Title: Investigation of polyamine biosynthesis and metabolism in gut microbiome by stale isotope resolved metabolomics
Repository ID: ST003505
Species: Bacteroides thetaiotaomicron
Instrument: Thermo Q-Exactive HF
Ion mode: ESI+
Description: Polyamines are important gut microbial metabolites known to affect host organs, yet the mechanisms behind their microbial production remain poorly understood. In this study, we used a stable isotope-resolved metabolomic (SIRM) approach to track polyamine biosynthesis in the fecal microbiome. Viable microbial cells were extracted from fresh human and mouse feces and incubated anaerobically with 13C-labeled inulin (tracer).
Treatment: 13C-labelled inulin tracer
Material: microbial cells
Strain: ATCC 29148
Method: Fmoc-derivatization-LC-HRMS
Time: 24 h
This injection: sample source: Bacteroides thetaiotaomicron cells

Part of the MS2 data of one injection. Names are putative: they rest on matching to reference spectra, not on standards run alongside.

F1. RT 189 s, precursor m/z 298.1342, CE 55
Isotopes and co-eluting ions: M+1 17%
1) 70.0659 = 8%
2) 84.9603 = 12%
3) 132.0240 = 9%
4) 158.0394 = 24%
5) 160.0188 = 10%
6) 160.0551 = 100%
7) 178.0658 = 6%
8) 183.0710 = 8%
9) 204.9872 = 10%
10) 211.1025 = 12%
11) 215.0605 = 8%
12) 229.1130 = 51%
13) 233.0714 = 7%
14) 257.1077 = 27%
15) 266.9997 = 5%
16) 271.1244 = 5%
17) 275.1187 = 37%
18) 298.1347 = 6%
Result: No annotation.

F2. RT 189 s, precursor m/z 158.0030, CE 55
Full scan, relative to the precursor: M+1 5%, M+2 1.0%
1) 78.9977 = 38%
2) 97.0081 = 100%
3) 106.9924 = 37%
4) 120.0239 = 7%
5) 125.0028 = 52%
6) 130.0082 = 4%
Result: Unassigned.

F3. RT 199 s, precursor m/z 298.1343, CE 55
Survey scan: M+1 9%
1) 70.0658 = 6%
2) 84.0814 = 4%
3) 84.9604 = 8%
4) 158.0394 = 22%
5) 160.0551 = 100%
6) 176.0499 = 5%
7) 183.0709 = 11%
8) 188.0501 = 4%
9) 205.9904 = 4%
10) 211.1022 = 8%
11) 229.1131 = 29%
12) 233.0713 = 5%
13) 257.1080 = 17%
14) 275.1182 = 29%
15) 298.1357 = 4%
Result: No annotation.

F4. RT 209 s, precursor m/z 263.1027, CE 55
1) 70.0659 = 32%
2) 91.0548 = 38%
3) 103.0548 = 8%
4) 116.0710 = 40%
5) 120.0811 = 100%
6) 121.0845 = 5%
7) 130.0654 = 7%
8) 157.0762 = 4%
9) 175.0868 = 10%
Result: Ion formula C13H15N2O4+; adduct and structure open.
Peak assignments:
- 70.0659: C4H8N+
- 91.0548: C7H7+
- 103.0548: C8H7+
- 116.0710: C5H10NO2+
- 120.0811: C8H10N+
- 130.0654: C9H8N+
- 157.0762: C10H9N2+
- 175.0868: C10H11N2O+
Ranked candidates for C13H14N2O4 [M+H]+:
- CC(=O)N1C(C(=O)O)CC2(O)c3ccccc3NC12 16%
- something else 84%

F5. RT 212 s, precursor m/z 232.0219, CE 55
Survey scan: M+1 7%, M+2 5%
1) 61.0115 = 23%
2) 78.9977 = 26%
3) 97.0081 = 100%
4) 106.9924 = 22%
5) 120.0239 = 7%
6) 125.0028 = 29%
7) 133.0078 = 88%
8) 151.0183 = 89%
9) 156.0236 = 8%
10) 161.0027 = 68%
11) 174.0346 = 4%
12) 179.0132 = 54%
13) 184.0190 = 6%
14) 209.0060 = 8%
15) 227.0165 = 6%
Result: Not annotated.

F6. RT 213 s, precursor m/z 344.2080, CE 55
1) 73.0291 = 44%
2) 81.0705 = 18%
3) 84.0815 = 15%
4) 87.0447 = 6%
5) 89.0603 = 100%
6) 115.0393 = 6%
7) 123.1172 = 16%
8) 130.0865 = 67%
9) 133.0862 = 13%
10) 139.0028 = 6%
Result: Ion formula C17H30NO6+; adduct and structure open.
Peak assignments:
- 73.0291: C3H5O2+
- 81.0705: C6H9+
- 84.0815: C5H10N+
- 87.0447: C4H7O2+
- 89.0603: C4H9O2+
- 115.0393: C5H7O3+
- 123.1172: C9H15+
- 130.0865: C6H12NO2+
- 133.0862: C6H13O3+

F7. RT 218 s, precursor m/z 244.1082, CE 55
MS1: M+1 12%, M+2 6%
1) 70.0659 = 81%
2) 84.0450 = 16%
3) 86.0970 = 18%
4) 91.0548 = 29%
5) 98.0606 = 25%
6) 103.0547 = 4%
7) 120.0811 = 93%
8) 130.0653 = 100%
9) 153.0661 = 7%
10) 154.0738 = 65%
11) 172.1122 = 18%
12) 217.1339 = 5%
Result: Formula C13H13N3O2 ([M+H]+), rings plus double bonds: 9. No structure assigned.
Peak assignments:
- 70.0659: C4H8N+
- 84.0450: C4H6NO+
- 91.0548: C7H7+
- 98.0606: C5H8NO+
- 103.0547: C8H7+
- 120.0811: C8H10N+
- 130.0653: C9H8N+
- 153.0661: C7H9N2O2+
- 154.0738: C7H10N2O2+•
- 172.1122: C12H14N+

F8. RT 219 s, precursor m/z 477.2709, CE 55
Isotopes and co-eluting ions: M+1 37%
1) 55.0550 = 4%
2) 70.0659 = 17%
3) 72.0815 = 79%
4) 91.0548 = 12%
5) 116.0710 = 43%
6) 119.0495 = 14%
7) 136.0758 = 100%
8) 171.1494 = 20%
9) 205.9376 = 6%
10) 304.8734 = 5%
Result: Likely formula C24H36N4O6 ([M+H]+, ion C24H37N4O6+).
Peak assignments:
- 55.0550: C4H7+
- 70.0659: C4H8N+
- 72.0815: C4H10N+
- 91.0548: C7H7+
- 116.0710: C5H10NO2+
- 119.0495: C8H7O+
- 136.0758: C8H10NO+
- 171.1494: C9H19N2O+
Ranked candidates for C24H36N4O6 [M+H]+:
- CC(C)C(N)C(=O)NC(C(=O)NC(Cc1ccc(O)cc1)C(=O)N1CCCC1C(=O)O)C(C)C (in silico) 12%
- something else 88%

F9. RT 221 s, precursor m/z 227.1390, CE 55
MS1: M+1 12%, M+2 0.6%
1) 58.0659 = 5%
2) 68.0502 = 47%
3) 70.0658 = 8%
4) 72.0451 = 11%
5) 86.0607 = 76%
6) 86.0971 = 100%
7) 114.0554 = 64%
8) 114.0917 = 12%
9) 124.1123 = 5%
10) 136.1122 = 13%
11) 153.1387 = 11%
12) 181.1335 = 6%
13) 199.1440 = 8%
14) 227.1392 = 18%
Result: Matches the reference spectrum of cyclo(L-Leu-L-4-Hyp). Formula C11H18N2O3, ion [M+H]+, structure CC(C)CC1NC(=O)C2CC(O)CN2C1=O. Stereochemistry is not determined. Class: Organic acids and derivatives > Carboxylic acids and derivatives.
Peak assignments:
- 58.0659: C3H8N+
- 68.0502: C4H6N+
- 70.0658: C4H8N+
- 72.0451: C3H6NO+
- 86.0607: C4H8NO+
- 86.0971: C5H12N+
- 114.0554: C5H8NO2+
- 114.0917: C6H12NO+
- 124.1123: C8H14N+
- 136.1122: C9H14N+
- 153.1387: C9H17N2+
- 181.1335: C10H17N2O+
- 199.1440: C10H19N2O2+
- 227.1392: precursor

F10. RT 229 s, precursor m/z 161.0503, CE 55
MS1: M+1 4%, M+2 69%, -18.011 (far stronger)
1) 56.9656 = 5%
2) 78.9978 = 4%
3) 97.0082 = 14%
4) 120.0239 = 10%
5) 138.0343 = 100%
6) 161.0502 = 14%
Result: No confident match or formula.

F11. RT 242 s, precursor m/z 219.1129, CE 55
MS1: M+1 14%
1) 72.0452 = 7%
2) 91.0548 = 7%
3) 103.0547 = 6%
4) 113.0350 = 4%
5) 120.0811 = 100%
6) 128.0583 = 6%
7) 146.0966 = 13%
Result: Likely formula C12H14N2O2 ([M+H]+, ion C12H15N2O2+). Likely class: Carboxylic acids and derivatives.
Peak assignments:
- 72.0452: C3H6NO+
- 91.0548: C7H7+
- 103.0547: C8H7+
- 113.0350: C4H5N2O2+
- 120.0811: C8H10N+
- 146.0966: C10H12N+
Ranked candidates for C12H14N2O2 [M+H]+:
- Cyclo(L-Phe-Ala), CC1NC(=O)C(Cc2ccccc2)NC1=O 45%
- something else 55%

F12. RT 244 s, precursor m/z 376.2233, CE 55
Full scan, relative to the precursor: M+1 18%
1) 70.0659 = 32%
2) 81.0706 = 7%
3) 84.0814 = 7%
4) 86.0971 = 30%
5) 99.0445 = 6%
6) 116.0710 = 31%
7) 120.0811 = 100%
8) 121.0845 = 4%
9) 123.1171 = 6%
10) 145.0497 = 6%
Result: Likely formula C20H29N3O4 ([M+H]+, ion C20H30N3O4+).
Peak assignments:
- 70.0659: C4H8N+
- 81.0706: C6H9+
- 84.0814: C5H10N+
- 86.0971: C5H12N+
- 99.0445: C5H7O2+
- 116.0710: C5H10NO2+
- 120.0811: C8H10N+
- 123.1171: C9H15+
- 145.0497: C6H9O4+

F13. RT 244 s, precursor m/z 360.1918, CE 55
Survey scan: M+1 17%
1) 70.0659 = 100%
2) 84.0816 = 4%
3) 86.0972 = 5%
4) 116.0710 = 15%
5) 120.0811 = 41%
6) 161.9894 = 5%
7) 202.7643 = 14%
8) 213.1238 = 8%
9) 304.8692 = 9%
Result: Likely formula C19H25N3O4 ([M+H]+, ion C19H26N3O4+). Likely class: Polypeptides.
Peak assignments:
- 70.0659: C4H8N+
- 84.0816: C5H10N+
- 86.0972: C5H12N+
- 116.0710: C5H10NO2+
- 120.0811: C8H10N+
- 213.1238: C10H17N2O3+
Ranked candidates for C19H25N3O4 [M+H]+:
- Phe-Pro-Pro, NC(Cc1ccccc1)C(=O)N1CCCC1C(=O)N1CCCC1C(=O)O 31%
- something else 69%

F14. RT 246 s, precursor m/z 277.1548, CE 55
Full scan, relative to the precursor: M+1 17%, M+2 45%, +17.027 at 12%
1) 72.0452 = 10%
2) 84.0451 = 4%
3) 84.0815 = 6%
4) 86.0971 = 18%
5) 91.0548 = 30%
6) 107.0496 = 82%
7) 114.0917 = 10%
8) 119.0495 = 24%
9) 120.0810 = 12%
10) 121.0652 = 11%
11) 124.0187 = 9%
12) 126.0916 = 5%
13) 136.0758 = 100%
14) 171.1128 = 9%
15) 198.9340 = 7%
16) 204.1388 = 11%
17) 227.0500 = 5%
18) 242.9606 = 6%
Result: Tentative: Cyclo(Tyr-Leu) (C15H20N2O3, [M+H]+), CC(C)CC1NC(=O)C(Cc2ccc(O)cc2)NC1=O, or a close isomer. Class: Organic acids and derivatives > Carboxylic acids and derivatives.
Peak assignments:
- 72.0452: C3H6NO+
- 84.0815: C5H10N+
- 86.0971: C5H12N+
- 91.0548: C7H7+
- 107.0496: C7H7O+
- 114.0917: C6H12NO+
- 119.0495: C8H7O+
- 121.0652: C8H9O+
- 126.0916: C7H12NO+
- 136.0758: C8H10NO+
- 171.1128: C8H15N2O2+
- 204.1388: C13H18NO+

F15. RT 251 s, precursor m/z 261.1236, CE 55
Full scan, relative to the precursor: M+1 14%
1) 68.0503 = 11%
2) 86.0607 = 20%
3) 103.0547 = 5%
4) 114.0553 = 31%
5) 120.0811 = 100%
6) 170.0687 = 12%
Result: Formula C14H16N2O3, ion [M+H]+. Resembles cyclo(Phe-4-Hyp) (C1(=O)C(Cc2ccccc2)NC(=O)C2CC(O)CN12) but not peak for peak; possibly an isomer. The spectrum does not separate it from cyclo(-L-Phe-D-6-Hyp) (O=C1C(Cc2ccccc2)NC(=O)C2(O)CCCN12). Belongs to Organic acids and derivatives / Carboxylic acids and derivatives.
Peak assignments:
- 103.0547: C8H7+
- 114.0553: C5H8NO2+
- 120.0811: C8H10N+
- 170.0687: C7H10N2O3+•

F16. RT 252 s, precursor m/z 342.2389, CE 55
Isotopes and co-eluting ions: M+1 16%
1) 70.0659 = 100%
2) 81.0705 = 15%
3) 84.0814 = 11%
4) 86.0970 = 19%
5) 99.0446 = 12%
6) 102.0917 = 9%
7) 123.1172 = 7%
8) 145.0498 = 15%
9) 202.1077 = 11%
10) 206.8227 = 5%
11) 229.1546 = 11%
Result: Likely formula C17H31N3O4 ([M+H]+, ion C17H32N3O4+).
Peak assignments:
- 70.0659: C4H8N+
- 81.0705: C6H9+
- 84.0814: C5H10N+
- 86.0970: C5H12N+
- 99.0446: C5H7O2+
- 102.0917: C5H12NO+
- 123.1172: C9H15+
- 145.0498: C6H9O4+
- 202.1077: C9H16NO4+
- 229.1546: C11H21N2O3+

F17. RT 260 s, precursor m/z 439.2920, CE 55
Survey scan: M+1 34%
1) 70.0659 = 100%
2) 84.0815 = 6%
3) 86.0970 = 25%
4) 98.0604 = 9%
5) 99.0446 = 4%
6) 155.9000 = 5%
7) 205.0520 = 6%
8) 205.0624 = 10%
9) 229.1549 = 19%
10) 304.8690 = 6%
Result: Likely formula C22H38N4O5 ([M+H]+, ion C22H39N4O5+). Likely class: Polypeptides.
Peak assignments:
- 70.0659: C4H8N+
- 84.0815: C5H10N+
- 86.0970: C5H12N+
- 98.0604: C5H8NO+
- 99.0446: C5H7O2+
- 205.0624: C10H9N2O3+
- 229.1549: C11H21N2O3+
Ranked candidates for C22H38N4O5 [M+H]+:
- CC(C)CC(N)C(=O)N1CCCC1C(=O)N1CCCC1C(=O)NC(CC(C)C)C(=O)O 5%
- CCC(C)C(N)C(=O)N1CCCC1C(=O)N1CCCC1C(=O)NC(C(=O)O)C(C)CC (in silico) 4%
- CCC(C)C(NC(=O)C1CCCN1C(=O)C1CCCN1C(=O)C(N)CC(C)C)C(=O)O (in silico) 4%
- something else 87%

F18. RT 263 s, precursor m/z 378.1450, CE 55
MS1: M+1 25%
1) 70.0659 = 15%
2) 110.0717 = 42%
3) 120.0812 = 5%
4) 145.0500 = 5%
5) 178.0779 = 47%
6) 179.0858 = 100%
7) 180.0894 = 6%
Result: Likely formula C21H19N3O4 ([M+H]+, ion C21H20N3O4+).
Peak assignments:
- 70.0659: C4H8N+
- 110.0717: C5H8N3+
- 120.0812: C8H10N+
- 145.0500: C6H9O4+
- 178.0779: C14H10+•
- 179.0858: C14H11+
Ranked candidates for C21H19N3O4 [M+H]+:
- O=C(NC(Cc1cnc[nH]1)C(=O)O)OCC1c2ccccc2-c2ccccc21 54%
- NC(Cc1cnc[nH]1)(C(=O)O)C(=O)OCC1c2ccccc2-c2ccccc21 4%
- O=C(NC(Cc1ccn[nH]1)C(=O)O)OCC1c2ccccc2-c2ccccc21 4%
- O=C(NC(Cn1cccn1)C(=O)O)OCC1c2ccccc2-c2ccccc21 3%
- something else 35%

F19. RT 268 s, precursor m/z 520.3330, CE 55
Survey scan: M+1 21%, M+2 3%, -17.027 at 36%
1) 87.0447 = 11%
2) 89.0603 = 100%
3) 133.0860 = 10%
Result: Best structure, with high confidence: undecaethylene glycol, OCCOCCOCCOCCOCCOCCOCCOCCOCCOCCOCCO (C22H46O12, [M+NH4]+). Likely class: Organooxygen compounds.
Peak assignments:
- 87.0447: C4H7O2+
- 89.0603: C4H9O2+
- 133.0860: C6H13O3+
Ranked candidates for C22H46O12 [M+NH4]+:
- undecaethylene glycol, OCCOCCOCCOCCOCCOCCOCCOCCOCCOCCOCCO 92%
- something else 8%

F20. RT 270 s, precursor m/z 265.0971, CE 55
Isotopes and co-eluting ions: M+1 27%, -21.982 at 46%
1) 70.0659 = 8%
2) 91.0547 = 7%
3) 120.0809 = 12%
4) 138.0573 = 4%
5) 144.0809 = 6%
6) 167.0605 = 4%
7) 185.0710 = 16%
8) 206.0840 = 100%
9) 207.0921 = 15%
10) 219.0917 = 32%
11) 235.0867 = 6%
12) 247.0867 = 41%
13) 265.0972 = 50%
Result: Likely formula C16H12N2O2 ([M+H]+, ion C16H13N2O2+).
Peak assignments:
- 91.0547: C7H7+
- 144.0809: C10H10N+
- 167.0605: C11H7N2+
- 185.0710: C11H9N2O+
- 206.0840: C14H10N2+•
- 207.0921: C14H11N2+
- 219.0917: C15H11N2+
- 235.0867: C15H11N2O+
- 247.0867: C16H11N2O+
- 265.0972: precursor
Ranked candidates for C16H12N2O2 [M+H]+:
- Perlolyrine, OCc1ccc(-c2nccc3c2[nH]c2ccccc23)o1 35%
- [2-(9H-pyrido[3,4-b]indol-1-yl)furan-3-yl]methanol, OCc1ccoc1-c1nccc2c1[nH]c1ccccc12 34%
- OCc1ccc(-c2nccc3[nH]c4ccccc4c23)o1 9%
- something else 22%

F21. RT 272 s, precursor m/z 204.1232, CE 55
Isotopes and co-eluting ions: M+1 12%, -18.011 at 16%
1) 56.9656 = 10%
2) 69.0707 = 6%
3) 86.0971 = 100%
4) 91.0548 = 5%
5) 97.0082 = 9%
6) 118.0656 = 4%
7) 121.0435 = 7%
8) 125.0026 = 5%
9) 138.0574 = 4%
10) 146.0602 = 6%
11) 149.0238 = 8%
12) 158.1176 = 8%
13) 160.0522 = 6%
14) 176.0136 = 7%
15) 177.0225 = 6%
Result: Ion formula C9H18NO4+; adduct and structure open. Likely class: Carboxylic acids and derivatives.
Peak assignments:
- 69.0707: C5H9+
- 86.0971: C5H12N+
- 91.0548: C7H7+
- 118.0656: C8H8N+
- 158.1176: C8H16NO2+

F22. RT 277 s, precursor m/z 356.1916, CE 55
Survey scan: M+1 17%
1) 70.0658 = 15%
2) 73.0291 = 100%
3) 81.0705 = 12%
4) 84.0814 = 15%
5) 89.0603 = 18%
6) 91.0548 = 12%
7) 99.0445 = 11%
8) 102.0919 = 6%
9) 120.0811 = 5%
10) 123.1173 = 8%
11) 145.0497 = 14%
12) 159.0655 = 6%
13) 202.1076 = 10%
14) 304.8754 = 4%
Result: Tentative composition C14H30NO9+.
Peak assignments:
- 73.0291: C3H5O2+
- 81.0705: C6H9+
- 89.0603: C4H9O2+
- 91.0548: C7H7+
- 99.0445: C5H7O2+
- 123.1173: C9H15+
- 145.0497: C6H9O4+
- 159.0655: C7H11O4+

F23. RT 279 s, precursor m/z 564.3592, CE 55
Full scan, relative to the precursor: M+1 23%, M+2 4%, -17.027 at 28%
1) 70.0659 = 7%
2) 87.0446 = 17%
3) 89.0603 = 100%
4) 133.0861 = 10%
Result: Best structure, with high confidence: dodecaethylene glycol, OCCOCCOCCOCCOCCOCCOCCOCCOCCOCCOCCOCCO (C24H50O13, [M+NH4]+). Likely class: Organooxygen compounds.
Peak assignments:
- 87.0446: C4H7O2+
- 89.0603: C4H9O2+
- 133.0861: C6H13O3+
Ranked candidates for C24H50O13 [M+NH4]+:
- dodecaethylene glycol, OCCOCCOCCOCCOCCOCCOCCOCCOCCOCCOCCOCCO 92%
- something else 8%

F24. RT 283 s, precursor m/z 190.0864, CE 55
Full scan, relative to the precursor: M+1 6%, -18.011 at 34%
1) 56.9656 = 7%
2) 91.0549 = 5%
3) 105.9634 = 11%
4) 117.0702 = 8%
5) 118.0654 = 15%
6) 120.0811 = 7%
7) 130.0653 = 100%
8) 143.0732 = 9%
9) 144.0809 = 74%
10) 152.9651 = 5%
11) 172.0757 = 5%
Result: Likely formula C11H11NO2 ([M+H]+, ion C11H12NO2+).
Peak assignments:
- 91.0549: C7H7+
- 117.0702: C9H9+
- 118.0654: C8H8N+
- 120.0811: C8H10N+
- 130.0653: C9H8N+
- 144.0809: C10H10N+
- 172.0757: C11H10NO+
Ranked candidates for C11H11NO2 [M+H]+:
- 2-hydroxy-3-(1H-indol-3-yl)propanal, O=CC(O)Cc1c[nH]c2ccccc12 15%
- something else 85%

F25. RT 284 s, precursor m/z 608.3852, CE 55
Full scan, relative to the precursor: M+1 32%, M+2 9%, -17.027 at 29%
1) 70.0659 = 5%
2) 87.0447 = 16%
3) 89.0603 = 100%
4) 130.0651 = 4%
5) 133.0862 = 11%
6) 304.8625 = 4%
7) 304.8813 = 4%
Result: Best structure, with high confidence: HO-PEG13-OH, OCCOCCOCCOCCOCCOCCOCCOCCOCCOCCOCCOCCOCCO (C26H54O14, [M+NH4]+). Likely class: Organooxygen compounds.
Peak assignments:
- 87.0447: C4H7O2+
- 89.0603: C4H9O2+
- 133.0862: C6H13O3+
Ranked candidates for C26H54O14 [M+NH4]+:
- HO-PEG13-OH, OCCOCCOCCOCCOCCOCCOCCOCCOCCOCCOCCOCCOCCO 93%
- something else 7%

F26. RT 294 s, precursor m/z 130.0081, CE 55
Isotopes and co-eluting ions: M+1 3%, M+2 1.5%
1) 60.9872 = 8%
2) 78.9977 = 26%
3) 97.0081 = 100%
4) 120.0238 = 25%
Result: No confident match or formula.

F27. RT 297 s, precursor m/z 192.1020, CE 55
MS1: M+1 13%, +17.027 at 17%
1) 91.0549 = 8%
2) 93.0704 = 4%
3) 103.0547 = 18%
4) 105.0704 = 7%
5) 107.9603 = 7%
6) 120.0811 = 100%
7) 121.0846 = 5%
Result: Ion formula C11H14NO2+; adduct and structure open.
Peak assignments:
- 91.0549: C7H7+
- 93.0704: C7H9+
- 103.0547: C8H7+
- 105.0704: C8H9+
- 120.0811: C8H10N+

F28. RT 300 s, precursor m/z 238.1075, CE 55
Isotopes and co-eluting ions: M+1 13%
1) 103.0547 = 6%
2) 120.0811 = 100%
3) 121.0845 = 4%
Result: Likely formula C12H15NO4 ([M+H]+, ion C12H16NO4+). Likely class: Carboxylic acids and derivatives.
Peak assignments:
- 103.0547: C8H7+
- 120.0811: C8H10N+
Ranked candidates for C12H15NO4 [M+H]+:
- N-lactoyl-phenylalanine, CC(O)C(=O)NC(Cc1ccccc1)C(=O)O 6%
- 2-[(2S)-2-amino-3-phenylpropanoyl]oxypropanoic acid, CC(OC(=O)C(N)Cc1ccccc1)C(=O)O 4%
- something else 90%

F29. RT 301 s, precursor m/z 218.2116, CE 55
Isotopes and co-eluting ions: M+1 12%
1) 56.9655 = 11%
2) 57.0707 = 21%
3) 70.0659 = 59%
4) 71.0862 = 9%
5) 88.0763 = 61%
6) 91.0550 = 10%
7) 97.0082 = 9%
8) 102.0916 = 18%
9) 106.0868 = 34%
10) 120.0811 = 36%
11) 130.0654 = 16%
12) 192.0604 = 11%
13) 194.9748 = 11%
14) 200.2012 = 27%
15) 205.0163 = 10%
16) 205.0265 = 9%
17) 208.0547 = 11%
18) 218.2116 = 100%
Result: Ion formula C12H28NO2+; adduct and structure open.
Peak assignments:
- 57.0707: C4H9+
- 70.0659: C4H8N+
- 71.0862: C5H11+
- 88.0763: C4H10NO+
- 102.0916: C5H12NO+
- 106.0868: C4H12NO2+
- 200.2012: C12H26NO+
- 218.2116: precursor
Ranked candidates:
- 2-[2-hydroxyethyl(octyl)amino]ethanol, CCCCCCCCN(CCO)CCO as [M+H]+ 33%
- Dodecanoic acid, CCCCCCCCCCCC(=O)O as [M+NH4]+ 31%
- something else 36%
